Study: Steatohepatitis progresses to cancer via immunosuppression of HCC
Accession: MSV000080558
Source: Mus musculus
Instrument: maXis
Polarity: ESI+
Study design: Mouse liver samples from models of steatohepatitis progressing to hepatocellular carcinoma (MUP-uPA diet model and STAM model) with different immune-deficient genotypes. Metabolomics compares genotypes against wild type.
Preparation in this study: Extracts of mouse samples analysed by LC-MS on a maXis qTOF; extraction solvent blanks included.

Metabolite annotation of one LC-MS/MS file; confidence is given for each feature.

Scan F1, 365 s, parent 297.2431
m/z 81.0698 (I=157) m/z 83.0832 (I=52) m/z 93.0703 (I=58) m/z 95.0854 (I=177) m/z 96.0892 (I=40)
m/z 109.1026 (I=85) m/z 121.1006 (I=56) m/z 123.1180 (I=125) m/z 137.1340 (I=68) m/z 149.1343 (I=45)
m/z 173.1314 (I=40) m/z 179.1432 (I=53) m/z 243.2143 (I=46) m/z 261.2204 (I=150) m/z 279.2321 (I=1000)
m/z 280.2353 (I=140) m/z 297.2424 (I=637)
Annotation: Ion formula C18H33O3+; adduct and structure open.
Peak assignments: m/z 297.2424 precursor; m/z 279.2321 C18H31O2+ (H2O lost); m/z 261.2204 C18H29O+ (2 H2O lost); m/z 179.1432 C12H19O+; m/z 123.1180 C9H15+; m/z 121.1006 C9H13+; m/z 95.0854 C7H11+; m/z 93.0703 C7H9+; m/z 81.0698 C6H9+

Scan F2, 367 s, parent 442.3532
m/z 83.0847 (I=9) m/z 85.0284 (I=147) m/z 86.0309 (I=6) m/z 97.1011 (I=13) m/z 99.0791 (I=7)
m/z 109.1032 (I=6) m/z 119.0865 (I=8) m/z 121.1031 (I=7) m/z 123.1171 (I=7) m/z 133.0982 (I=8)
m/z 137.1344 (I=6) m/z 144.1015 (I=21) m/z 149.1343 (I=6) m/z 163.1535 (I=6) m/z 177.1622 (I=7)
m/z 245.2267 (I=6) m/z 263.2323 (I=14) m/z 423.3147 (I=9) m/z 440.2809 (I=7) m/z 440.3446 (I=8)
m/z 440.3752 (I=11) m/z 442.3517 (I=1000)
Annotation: CAR 18:1;O, C25H47NO5, [M+H]+; acylcarnitine by its class-specific fragments.
Peak assignments: m/z 442.3517 precursor; m/z 144.1015 C7H14NO2+; m/z 123.1171 C9H15+; m/z 119.0865 C9H11+; m/z 97.1011 C7H13+; m/z 85.0284 C4H5O2+; m/z 83.0847 C6H11+

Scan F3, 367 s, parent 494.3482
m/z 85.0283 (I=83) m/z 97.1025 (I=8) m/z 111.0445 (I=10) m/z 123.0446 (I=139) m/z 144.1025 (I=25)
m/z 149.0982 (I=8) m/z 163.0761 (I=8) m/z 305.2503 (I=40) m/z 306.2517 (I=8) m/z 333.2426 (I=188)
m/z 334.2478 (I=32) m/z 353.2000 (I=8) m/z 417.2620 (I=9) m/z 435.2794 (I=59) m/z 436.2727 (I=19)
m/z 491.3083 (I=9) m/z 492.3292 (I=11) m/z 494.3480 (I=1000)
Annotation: CAR 21:4;O2, C28H47NO6, [M+H]+; acylcarnitine by its class-specific fragments. Only the carbons, unsaturation and extra oxygens of the chain are known.
Peak assignments: m/z 494.3480 precursor; m/z 436.2727 C24H38NO6+ (C4H10 lost); m/z 417.2620 C25H37O5+ (C3H11NO lost); m/z 333.2426 C21H33O3+; m/z 163.0761 C10H11O2+; m/z 144.1025 C7H14NO2+; m/z 123.0446 C7H7O2+; m/z 111.0445 C6H7O2+; m/z 85.0283 C4H5O2+

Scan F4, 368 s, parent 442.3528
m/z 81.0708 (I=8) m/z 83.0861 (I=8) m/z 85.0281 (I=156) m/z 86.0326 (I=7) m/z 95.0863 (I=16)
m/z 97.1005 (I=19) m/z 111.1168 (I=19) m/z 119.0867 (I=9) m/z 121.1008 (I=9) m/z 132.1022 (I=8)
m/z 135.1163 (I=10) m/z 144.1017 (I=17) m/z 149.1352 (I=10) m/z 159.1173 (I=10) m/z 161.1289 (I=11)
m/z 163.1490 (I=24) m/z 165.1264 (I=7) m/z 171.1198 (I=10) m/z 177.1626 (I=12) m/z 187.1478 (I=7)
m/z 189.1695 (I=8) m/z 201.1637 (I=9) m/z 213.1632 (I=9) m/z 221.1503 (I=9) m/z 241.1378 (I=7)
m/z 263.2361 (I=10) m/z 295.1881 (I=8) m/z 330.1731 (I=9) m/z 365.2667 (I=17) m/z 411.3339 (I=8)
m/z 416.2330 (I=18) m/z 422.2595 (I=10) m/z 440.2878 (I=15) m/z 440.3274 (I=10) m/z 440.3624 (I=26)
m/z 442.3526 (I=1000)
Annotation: Lipid: CAR 18:1;O (C25H47NO5, [M+H]+).
Peak assignments: m/z 442.3526 precursor; m/z 263.2361 C18H31O+; m/z 213.1632 C16H21+; m/z 201.1637 C15H21+; m/z 187.1478 C14H19+; m/z 163.1490 C12H19+; m/z 159.1173 C12H15+; m/z 144.1017 C7H14NO2+; m/z 135.1163 C10H15+; m/z 132.1022 C6H14NO2+; m/z 121.1008 C9H13+; m/z 119.0867 C9H11+; m/z 111.1168 C8H15+; m/z 97.1005 C7H13+; m/z 95.0863 C7H11+; m/z 85.0281 C4H5O2+; m/z 83.0861 C6H11+; m/z 81.0708 C6H9+

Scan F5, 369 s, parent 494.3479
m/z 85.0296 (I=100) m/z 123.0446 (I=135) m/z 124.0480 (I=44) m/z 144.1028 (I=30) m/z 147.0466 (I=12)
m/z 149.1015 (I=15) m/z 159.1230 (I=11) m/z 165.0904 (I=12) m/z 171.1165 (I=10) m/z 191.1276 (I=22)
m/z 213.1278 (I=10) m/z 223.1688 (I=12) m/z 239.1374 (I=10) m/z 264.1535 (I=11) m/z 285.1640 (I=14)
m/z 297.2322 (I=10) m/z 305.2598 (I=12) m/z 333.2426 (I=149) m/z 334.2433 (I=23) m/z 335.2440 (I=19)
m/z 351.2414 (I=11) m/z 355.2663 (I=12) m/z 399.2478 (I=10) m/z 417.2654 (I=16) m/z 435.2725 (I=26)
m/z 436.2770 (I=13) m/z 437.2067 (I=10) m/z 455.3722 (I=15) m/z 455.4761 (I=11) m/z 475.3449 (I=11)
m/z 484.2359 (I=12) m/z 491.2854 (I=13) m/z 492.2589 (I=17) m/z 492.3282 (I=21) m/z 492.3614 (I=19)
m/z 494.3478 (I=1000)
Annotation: acylcarnitine; CAR 21:4;O2; C28H47NO6; [M+H]+.
Peak assignments: m/z 494.3478 precursor; m/z 435.2725 C25H39O6+ (C3H9N lost); m/z 417.2654 C25H37O5+ (C3H11NO lost); m/z 335.2440 C17H35O6+; m/z 333.2426 C21H33O3+; m/z 223.1688 C14H23O2+; m/z 213.1278 C15H17O+; m/z 191.1276 C9H19O4+; m/z 171.1165 C13H15+; m/z 165.0904 C10H13O2+; m/z 144.1028 C7H14NO2+; m/z 123.0446 C7H7O2+

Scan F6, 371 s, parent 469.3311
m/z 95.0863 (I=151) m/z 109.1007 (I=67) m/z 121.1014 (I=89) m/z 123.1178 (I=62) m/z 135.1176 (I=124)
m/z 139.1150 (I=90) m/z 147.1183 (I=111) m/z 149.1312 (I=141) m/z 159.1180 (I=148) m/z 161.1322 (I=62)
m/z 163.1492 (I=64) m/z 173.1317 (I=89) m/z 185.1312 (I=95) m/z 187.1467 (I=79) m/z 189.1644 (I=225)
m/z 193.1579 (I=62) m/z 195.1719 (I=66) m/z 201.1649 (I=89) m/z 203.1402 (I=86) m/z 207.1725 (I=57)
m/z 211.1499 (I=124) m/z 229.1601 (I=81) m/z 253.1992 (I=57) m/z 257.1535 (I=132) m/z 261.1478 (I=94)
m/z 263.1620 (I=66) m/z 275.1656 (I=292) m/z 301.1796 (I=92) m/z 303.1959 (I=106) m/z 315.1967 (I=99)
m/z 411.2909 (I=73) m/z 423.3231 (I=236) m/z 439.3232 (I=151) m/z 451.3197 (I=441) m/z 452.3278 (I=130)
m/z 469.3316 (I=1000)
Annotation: Ion formula C30H45O4+; adduct and structure open.
Peak assignments: m/z 469.3316 precursor; m/z 452.3278 C30H44O3+•; m/z 451.3197 C30H43O3+ (H2O lost); m/z 439.3232 C29H43O3+ (CH2O lost); m/z 411.2909 C27H39O3+ (C3H6O lost); m/z 315.1967 C20H27O3+; m/z 303.1959 C19H27O3+; m/z 301.1796 C19H25O3+; m/z 275.1656 C17H23O3+; m/z 261.1478 C16H21O3+; m/z 257.1535 C17H21O2+; m/z 229.1601 C16H21O+; m/z 201.1649 C15H21+; m/z 193.1579 C13H21O+; m/z 189.1644 C14H21+; m/z 163.1492 C12H19+; m/z 161.1322 C12H17+; m/z 159.1180 C12H15+; m/z 135.1176 C10H15+; m/z 123.1178 C9H15+; m/z 121.1014 C9H13+; m/z 109.1007 C8H13+; m/z 95.0863 C7H11+

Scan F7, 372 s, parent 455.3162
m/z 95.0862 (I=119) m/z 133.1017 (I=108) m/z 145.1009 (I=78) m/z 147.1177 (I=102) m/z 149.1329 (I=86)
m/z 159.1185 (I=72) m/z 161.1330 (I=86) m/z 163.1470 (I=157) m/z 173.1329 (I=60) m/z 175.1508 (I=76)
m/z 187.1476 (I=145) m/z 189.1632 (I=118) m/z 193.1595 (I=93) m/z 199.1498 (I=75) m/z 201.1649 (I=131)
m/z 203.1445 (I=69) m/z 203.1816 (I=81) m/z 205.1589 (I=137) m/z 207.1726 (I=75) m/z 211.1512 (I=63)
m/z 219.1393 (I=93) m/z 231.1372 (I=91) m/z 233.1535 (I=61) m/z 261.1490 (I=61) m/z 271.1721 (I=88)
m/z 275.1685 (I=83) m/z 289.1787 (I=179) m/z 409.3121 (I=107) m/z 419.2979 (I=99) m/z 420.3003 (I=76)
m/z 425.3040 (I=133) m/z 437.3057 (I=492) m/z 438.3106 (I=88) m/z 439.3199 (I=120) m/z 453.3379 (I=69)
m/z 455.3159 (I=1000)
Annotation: Ion formula C29H43O4+; adduct and structure open.
Peak assignments: m/z 455.3159 precursor; m/z 437.3057 C29H41O3+ (H2O lost); m/z 425.3040 C28H41O3+ (CH2O lost); m/z 419.2979 C29H39O2+ (2 H2O lost); m/z 409.3121 C28H41O2+ (CH2O2 lost); m/z 289.1787 C18H25O3+; m/z 261.1490 C16H21O3+; m/z 233.1535 C15H21O2+; m/z 231.1372 C15H19O2+; m/z 219.1393 C14H19O2+; m/z 205.1589 C14H21O+; m/z 203.1445 C14H19O+; m/z 201.1649 C15H21+; m/z 199.1498 C15H19+; m/z 193.1595 C13H21O+; m/z 189.1632 C14H21+; m/z 187.1476 C14H19+; m/z 173.1329 C13H17+; m/z 161.1330 C12H17+; m/z 149.1329 C11H17+; m/z 147.1177 C11H15+; m/z 145.1009 C11H13+; m/z 133.1017 C10H13+; m/z 95.0862 C7H11+

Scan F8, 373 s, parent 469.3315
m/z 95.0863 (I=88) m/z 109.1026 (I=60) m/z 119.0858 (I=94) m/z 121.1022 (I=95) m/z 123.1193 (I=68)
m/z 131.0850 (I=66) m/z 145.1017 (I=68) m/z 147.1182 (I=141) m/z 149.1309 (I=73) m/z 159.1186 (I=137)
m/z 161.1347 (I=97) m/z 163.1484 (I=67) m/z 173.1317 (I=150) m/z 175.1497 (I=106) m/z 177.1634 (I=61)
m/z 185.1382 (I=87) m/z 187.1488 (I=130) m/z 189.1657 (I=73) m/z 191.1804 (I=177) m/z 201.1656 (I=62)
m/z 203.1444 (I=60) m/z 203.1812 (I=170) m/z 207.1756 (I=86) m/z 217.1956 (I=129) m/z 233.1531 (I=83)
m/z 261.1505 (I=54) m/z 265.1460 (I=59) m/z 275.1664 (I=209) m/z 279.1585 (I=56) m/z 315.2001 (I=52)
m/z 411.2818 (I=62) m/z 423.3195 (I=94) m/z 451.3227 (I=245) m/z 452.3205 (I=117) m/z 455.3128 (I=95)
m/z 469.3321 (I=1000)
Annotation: Ion formula C30H45O4+; adduct and structure open.
Peak assignments: m/z 469.3321 precursor; m/z 451.3227 C30H43O3+ (H2O lost); m/z 279.1585 C16H23O4+; m/z 275.1664 C17H23O3+; m/z 261.1505 C16H21O3+; m/z 233.1531 C15H21O2+; m/z 217.1956 C16H25+; m/z 207.1756 C14H23O+; m/z 203.1444 C14H19O+; m/z 191.1804 C14H23+; m/z 187.1488 C14H19+; m/z 177.1634 C13H21+; m/z 163.1484 C12H19+; m/z 145.1017 C11H13+; m/z 131.0850 C10H11+; m/z 121.1022 C9H13+; m/z 119.0858 C9H11+; m/z 95.0863 C7H11+
